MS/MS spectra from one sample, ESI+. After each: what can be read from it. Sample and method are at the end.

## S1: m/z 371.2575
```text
107.084;73
133.101;104
145.100;255
147.117;450 C11H15+
148.113;95
159.115;165
161.134;154
165.125;161
171.115;78
173.133;94 C13H17+
185.136;76
197.136;100
199.147;105 C15H19+
211.149;135
213.163;113 C16H21+
307.241;125 C23H31+ loss of CH2O2 + H2O
325.252;943 C23H33O+ loss of CH2O2
326.254;144
353.247;358 C24H33O2+ loss of H2O
354.255;88
355.264;148
371.257;999 precursor
```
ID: The ion is C24H35O3+. Possibly formed in the source. RT 5.1 min.

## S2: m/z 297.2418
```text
83.051;70
91.054;115 C7H7+
95.085;167 C7H11+
97.102;74 C7H13+
99.080;199 C6H11O+
105.064;72
121.101;139 C9H13+
127.113;139
139.112;267 C9H15O+
148.119;98
163.151;74
167.142;109 C11H19O+
173.134;90
225.129;90
243.208;100
261.220;145 C18H29O+ loss of 2 H2O
277.213;183
279.195;82
279.231;999 C18H31O2+ loss of H2O
280.236;298
281.160;88
297.242;342 precursor
```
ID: The ion is C18H33O3+. Likely class: Fatty Acyls. RT 5.2 min.

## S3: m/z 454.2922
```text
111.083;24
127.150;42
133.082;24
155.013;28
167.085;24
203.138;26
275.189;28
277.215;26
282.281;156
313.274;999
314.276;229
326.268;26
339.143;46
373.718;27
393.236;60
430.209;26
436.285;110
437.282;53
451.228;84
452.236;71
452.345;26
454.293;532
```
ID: LPE 16:0, C21H44NO7P, [M+H]+; lysophosphatidylethanolamine by its class-specific fragments. RT 5.8 min.

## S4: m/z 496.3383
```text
87.043;69 C4H7O2+
89.060;263
91.059;70
104.106;402
125.065;60
131.070;77 C6H11O3+
133.085;181
134.087;64
146.093;68
159.114;84
163.152;70
166.090;145
184.074;419 C12H10NO+
185.081;62 C9H13O4+
221.139;77
229.050;62
280.184;120
379.241;69
417.236;114
437.244;73
494.250;70
496.340;999 precursor
```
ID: lysophosphatidylcholine; LPC 16:0; C24H50NO7P; [M+H]+. RT 5.8 min.

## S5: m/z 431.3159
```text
85.064;28
121.100;43 C9H13+
133.100;51
145.102;50 C11H13+
147.115;31
157.101;98 C12H13+
159.116;59 C12H15+
173.132;30 C13H17+
175.112;45 C12H15O+
197.131;37
253.193;265
254.202;47
269.188;45
271.206;543 C19H27O+
272.211;96
355.262;78 C24H35O2+ loss of C3H8O2
356.268;27
411.285;54
413.304;539 C27H41O3+ loss of H2O
414.304;86
429.298;177
431.317;999 precursor
```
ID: C27H43O4+; most likely C27H42O4 as [M+H]+. No structure assigned. Likely class: Steroids and steroid derivatives. RT 6.0 min.

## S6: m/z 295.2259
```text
79.054;111 C6H7+
81.034;86 C5H5O+
81.070;176 C6H9+
83.086;87 C6H11+
91.052;84
95.085;133 C7H11+
99.080;172 C6H11O+
105.069;91 C8H9+
107.086;87
136.119;84
151.110;178
161.132;127 C12H17+
165.126;114
179.140;494
180.151;118
185.132;87
235.168;103 C15H23O2+ loss of C3H8O
241.193;132
259.207;122
277.216;999 C18H29O2+ loss of H2O
278.219;300
295.224;141 precursor
```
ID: The ion is C18H31O3+. RT 6.1 min.

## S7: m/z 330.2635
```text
76.019;23
76.039;867 C2H6NO2+
77.041;29
81.070;36 C6H9+
83.085;72 C6H11+
85.103;20
95.087;59
97.065;78 C6H9O+
97.100;93 C7H13+
107.086;32
109.103;21
111.116;53 C8H15+
121.100;71 C9H13+
125.098;21
129.079;21
135.115;106
219.210;105 C16H27+
237.222;138
266.242;52
312.252;999 C18H34NO3+ loss of H2O
313.256;193
330.262;365 precursor
```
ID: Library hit: 3-hydroxyhexadecanoyl glycine; C18H35NO4; [M+H]+; CCCCCCCCCCCCCC(O)CC(=O)NCC(=O)O. Chain isomers are possible. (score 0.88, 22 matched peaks). RT 6.1 min.

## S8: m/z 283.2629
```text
81.070;179 C6H9+
83.085;285 C6H11+
85.101;288 C6H13+
95.085;212 C7H11+
97.101;299 C7H13+
121.101;227 C9H13+
125.096;255 C8H13O+
135.117;345 C10H15+
139.111;296 C9H15O+
149.132;288 C11H17+
153.127;316 C10H17O+
163.148;290
167.142;279 C11H19O+
177.164;186
181.158;225 C12H21O+
191.179;190
195.174;177 C13H23O+ loss of C5H12O
247.242;906 C18H31+ loss of 2 H2O
248.244;175
265.252;999 C18H33O+ loss of H2O
266.256;223
283.264;227 precursor
```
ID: The ion is C18H35O2+. RT 6.4 min.

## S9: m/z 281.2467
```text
79.055;80 C6H7+
81.070;273 C6H9+
83.086;255 C6H11+
95.086;213 C7H11+
97.101;411 C7H13+
107.085;177 C8H11+
109.100;206 C8H13+
111.116;175 C8H15+
121.101;85 C9H13+
123.116;281 C9H15+
141.127;999 C9H17O+
142.130;137
147.115;98
149.130;90
165.126;96
169.160;82
179.180;82 C13H23+
235.243;96
245.227;209 C18H29+ loss of 2 H2O
253.252;255 C17H33O+ loss of CO
263.234;124
281.248;219 precursor
```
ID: The ion is C18H33O2+. RT 6.6 min.

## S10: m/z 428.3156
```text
81.070;25 C6H9+
95.088;26
120.080;659 C8H10N+
121.085;61
123.117;22 C9H15+
131.048;27
166.086;999 C9H12NO2+
167.090;98
245.227;30
382.310;43 C26H40NO+ loss of CH2O2
428.314;217 precursor
```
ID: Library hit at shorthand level: FA 18:2 amide of phenylalanine | C27H41NO3 | [M+H]+. RT 7.3 min.

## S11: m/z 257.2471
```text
81.069;36
85.102;97
86.105;29
87.046;18
89.059;76
95.085;43 C7H11+
97.066;52
97.101;44 C7H13+
101.059;37 C5H9O2+
103.074;117 C5H11O2+
109.101;36 C8H13+
111.081;28 C7H11O+
111.114;21
117.092;70 C6H13O2+
125.094;31
131.106;26 C7H15O2+
143.107;25 C8H15O2+
149.131;32
163.148;22
187.166;24
219.192;32
257.248;999 precursor
```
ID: The ion is C16H33O2+. Likely class: Fatty Acyls. RT 7.6 min.
Possible structures for C16H32O2 [M+H]+ (probability): 30% Methyl pentadecanoate, CCCCCCCCCCCCCCC(=O)OC; 70% not listed

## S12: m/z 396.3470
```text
86.097;550 C5H12N+
132.102;999 C6H14NO2+
133.106;62
265.252;33
350.342;90 C23H44NO+ loss of CH2O2
378.338;46
396.348;389 precursor
```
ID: Lipid FA 18:1 amide of leucine (C24H45NO3, [M+H]+), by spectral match. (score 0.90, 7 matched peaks). RT 7.7 min.

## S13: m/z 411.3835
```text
81.069;75 C6H9+
95.086;40
98.102;25
99.115;25
109.101;999 C8H13+
110.104;120
111.115;38
119.084;23
127.112;118 C8H15O+
163.112;24
171.138;31
221.139;20
224.110;22
224.168;22
240.183;21
267.277;31
284.269;31
291.316;21
367.085;26
393.372;49 C26H49O2+ loss of H2O
394.388;35
409.314;25
```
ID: The ion is C26H51O3+. Likely class: Fatty Acyls. RT 8.4 min.

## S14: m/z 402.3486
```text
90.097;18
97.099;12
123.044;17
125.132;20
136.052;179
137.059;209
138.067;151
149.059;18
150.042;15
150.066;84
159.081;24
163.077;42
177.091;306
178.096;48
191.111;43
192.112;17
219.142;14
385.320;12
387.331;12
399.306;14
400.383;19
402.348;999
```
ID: Unknown. RT 9.2 min.

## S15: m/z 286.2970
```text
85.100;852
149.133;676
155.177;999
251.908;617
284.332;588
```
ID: Unassigned. RT 9.4 min.

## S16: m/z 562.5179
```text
81.071;32
95.084;41
114.129;36
125.089;51
262.257;87
264.267;999 C18H34N+
265.269;186
281.304;31
282.277;153
283.280;51
310.309;58
327.336;52
514.494;35
515.490;30
526.496;92 C36H64NO+ loss of 2 H2O
527.508;50
544.430;42
544.507;829 C36H66NO2+ loss of H2O
545.511;421
546.525;39
559.380;94
560.389;90
```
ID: Cer 18:1;O2/18:2, C36H67NO3, [M+H]+; ceramide by its class-specific fragments. RT 9.5 min.

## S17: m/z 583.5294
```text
83.085;35
123.115;26
129.091;42 C7H13O2+
135.117;47 C10H15+
137.131;26
141.129;26
149.133;32
199.168;28
245.226;24
247.239;33
265.252;398 C18H33O+
266.256;101
281.249;25
283.263;999 C18H35O2+
284.266;175
299.256;478
300.260;51
301.266;33
529.493;45
547.517;41
548.521;31
581.454;31
```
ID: C36H71O5+; most likely C36H70O5 as [M+H]+. No structure assigned. Likely class: Fatty Acyls. RT 9.6 min.
Possible structures for C36H70O5 [M+H]+ (probability): 13% 12-(12-hydroxyoctadecanoyloxy)octadecanoic acid, CCCCCCC(O)CCCCCCCCCCC(=O)OC(CCCCCC)CCCCCCCCCCC(=O)O; 6% 12-(7-hydroxyoctadecanoyloxy)octadecanoic acid, CCCCCCCCCCCC(O)CCCCCC(=O)OC(CCCCCC)CCCCCCCCCCC(=O)O; 81% not listed

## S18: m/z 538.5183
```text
87.041;29
117.068;30
211.146;25
222.219;33
236.236;29
252.265;34
256.272;47
263.187;29
264.199;28
264.268;999 C18H34N+
265.272;232
266.278;25
282.278;141 C18H36NO+
282.323;31
283.276;23
479.330;26
490.500;45
502.502;131
503.496;51
520.508;670 C34H66NO2+ loss of H2O
521.511;236
536.445;35
```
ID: [M+H]+ of Cer 18:1;O2/16:0, C34H67NO3 (rule-based lipid annotation). RT 9.9 min.

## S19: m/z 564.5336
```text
121.104;87
126.866;65
135.117;93 C10H15+
140.043;61
167.187;76
209.150;76
252.272;304
262.219;78
263.234;95
264.269;999 C18H34N+
265.272;180
279.232;76 C18H31O2+
282.279;135 C18H36NO+
528.507;118
546.523;484 C36H68NO2+ loss of H2O
547.521;386
548.521;123
561.325;505
561.396;63
561.504;103
562.358;87
562.521;125
```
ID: Head-group and chain ions give ceramide: Cer 18:1;O2/18:1, C36H69NO3, [M+H]+. Double-bond positions are not determined. RT 9.9 min.

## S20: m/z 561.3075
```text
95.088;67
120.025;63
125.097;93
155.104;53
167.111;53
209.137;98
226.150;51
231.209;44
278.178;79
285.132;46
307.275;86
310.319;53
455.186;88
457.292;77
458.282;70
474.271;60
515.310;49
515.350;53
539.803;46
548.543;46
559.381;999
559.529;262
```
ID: Unknown. RT 10.1 min.

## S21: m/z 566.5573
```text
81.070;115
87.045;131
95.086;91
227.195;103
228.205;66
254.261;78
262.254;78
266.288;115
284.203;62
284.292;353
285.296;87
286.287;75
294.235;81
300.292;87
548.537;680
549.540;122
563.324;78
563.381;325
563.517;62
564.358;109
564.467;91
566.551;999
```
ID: Unknown. RT 10.2 min.

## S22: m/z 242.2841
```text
85.102;134 C6H13+
113.953;54
115.987;20
127.148;34 C9H19+
242.284;999 precursor
```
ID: The ion is C16H36N+. Likely class: Organonitrogen compounds. RT 10.3 min.

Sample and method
Sample origin: Homo sapiens
MS platform: maXis
Study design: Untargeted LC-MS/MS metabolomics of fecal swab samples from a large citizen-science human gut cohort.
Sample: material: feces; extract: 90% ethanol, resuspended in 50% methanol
Title: AmericanGut3K dataset
